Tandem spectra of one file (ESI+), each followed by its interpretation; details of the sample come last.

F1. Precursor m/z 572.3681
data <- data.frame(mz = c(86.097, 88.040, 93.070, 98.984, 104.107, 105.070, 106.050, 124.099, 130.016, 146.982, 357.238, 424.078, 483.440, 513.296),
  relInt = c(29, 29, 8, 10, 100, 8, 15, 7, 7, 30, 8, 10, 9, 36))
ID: Assigned ions: 513.296 C25H47NaO7P+, 146.982 C2H5NaO4P+, 104.107 C5H14NO+, 88.040 C3H6NO2+. Likely formula C28H56NO7P ([M+Na]+, ion C28H56NNaO7P+). Confidence 0.93. tR 420 s.

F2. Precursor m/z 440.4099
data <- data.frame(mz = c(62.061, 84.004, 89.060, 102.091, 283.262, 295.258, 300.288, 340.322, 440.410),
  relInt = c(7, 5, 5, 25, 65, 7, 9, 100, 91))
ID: Fragments: 340.322 C21H42NO2+, 102.091 C5H12NO+. Likely formula C27H53NO3 ([M+H]+, ion C27H54NO3+). Class: Fatty Acyls. Confidence 0.96. tR 422 s.
Structure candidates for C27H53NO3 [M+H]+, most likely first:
- CCCCCCCCCCCCCCCC(=O)OCCN1C(C)(C)CC(O)CC1(C)C (in silico): 20%
- something else: 80%

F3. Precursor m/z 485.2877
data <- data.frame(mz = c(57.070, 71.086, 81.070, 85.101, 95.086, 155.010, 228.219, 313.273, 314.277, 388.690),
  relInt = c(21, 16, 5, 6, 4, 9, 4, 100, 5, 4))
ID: Peaks explained: 313.273 C19H37O3+, 155.010 C3H8O5P+, 85.101 C6H13+, 81.070 C6H9+, 71.086 C5H11+, 57.070 C4H9+. Lipid LPG 16:0 (C22H45O9P, [M+H]+); chains and positions are not fixed. Confidence 0.92. tR 429 s.

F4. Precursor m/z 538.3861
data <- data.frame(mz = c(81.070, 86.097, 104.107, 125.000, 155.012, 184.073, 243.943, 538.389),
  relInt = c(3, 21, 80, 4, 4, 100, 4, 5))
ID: Peaks explained: 184.073 C5H15NO4P+, 104.107 C5H14NO+, 86.097 C5H12N+. lysophosphatidylcholine; LPC 19:0; C27H56NO7P; [M+H]+. tR 429 s.

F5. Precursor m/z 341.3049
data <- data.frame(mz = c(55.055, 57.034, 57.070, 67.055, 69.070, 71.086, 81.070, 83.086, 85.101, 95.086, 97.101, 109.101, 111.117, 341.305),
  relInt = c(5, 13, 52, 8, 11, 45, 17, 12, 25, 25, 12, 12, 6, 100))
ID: Peaks explained: 85.101 C6H13+, 71.086 C5H11+, 57.070 C4H9+. Ion formula C21H41O3+; adduct and structure open. Confidence 1.00. tR 430 s.

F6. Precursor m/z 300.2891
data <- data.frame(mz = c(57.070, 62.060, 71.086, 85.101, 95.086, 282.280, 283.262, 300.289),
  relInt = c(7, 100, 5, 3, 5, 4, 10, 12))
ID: Assigned ions: 71.086 C5H11+, 62.060 C2H8NO+, 57.070 C4H9+. [M+H]+ of Palmitoylethanolamide (C18H37NO2); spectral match. CCCCCCCCCCCCCCCC(=O)NCCO The spectrum does not place double bonds or branches. tR 433 s.

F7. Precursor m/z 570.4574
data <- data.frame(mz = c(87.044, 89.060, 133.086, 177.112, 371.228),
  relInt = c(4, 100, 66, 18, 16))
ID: Likely formula C29H60O9 ([M+NH4]+, ion C29H64NO9+). Confidence 0.96. tR 439 s.
Structure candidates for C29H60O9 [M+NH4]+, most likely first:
- CCCCCCCCCCCC(C)OCCOCCOCCOCCOCCOCCOCCOCCO: 26%
- CCCCCCCCCCCCCOCCOCCOCCOCCOCCOCCOCCOCCO: 14%
- CCCCCCCCCCC(CC)OCCOCCOCCOCCOCCOCCOCCOCCO (in silico): 4%
- CCCCCCC(CCCCCC)OCCOCCOCCOCCOCCOCCOCCOCCO (in silico): 3%
- something else: 53%

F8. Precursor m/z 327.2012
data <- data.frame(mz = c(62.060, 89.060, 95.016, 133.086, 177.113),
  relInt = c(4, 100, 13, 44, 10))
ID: Fragment formulas: 177.113 C8H17O4+, 133.086 C6H13O3+, 89.060 C4H9O2+. Best structure, with high confidence: heptaethylene glycol, OCCOCCOCCOCCOCCOCCOCCO (C14H30O8, [M+H]+). Confidence 0.96. tR 441 s.
Structure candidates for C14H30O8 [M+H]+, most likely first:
- heptaethylene glycol, OCCOCCOCCOCCOCCOCCOCCO: 96%
- something else: 4%

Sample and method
Sample origin: Mus musculus
Acquired on: Q Exactive
Preparation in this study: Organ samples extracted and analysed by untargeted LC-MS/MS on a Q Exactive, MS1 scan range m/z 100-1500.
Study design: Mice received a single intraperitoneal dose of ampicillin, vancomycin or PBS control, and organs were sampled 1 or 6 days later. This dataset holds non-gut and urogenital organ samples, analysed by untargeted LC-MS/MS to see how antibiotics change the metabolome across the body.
Material: lung
Sex: female
Title: ABX 3D Mouse Plates 22-28
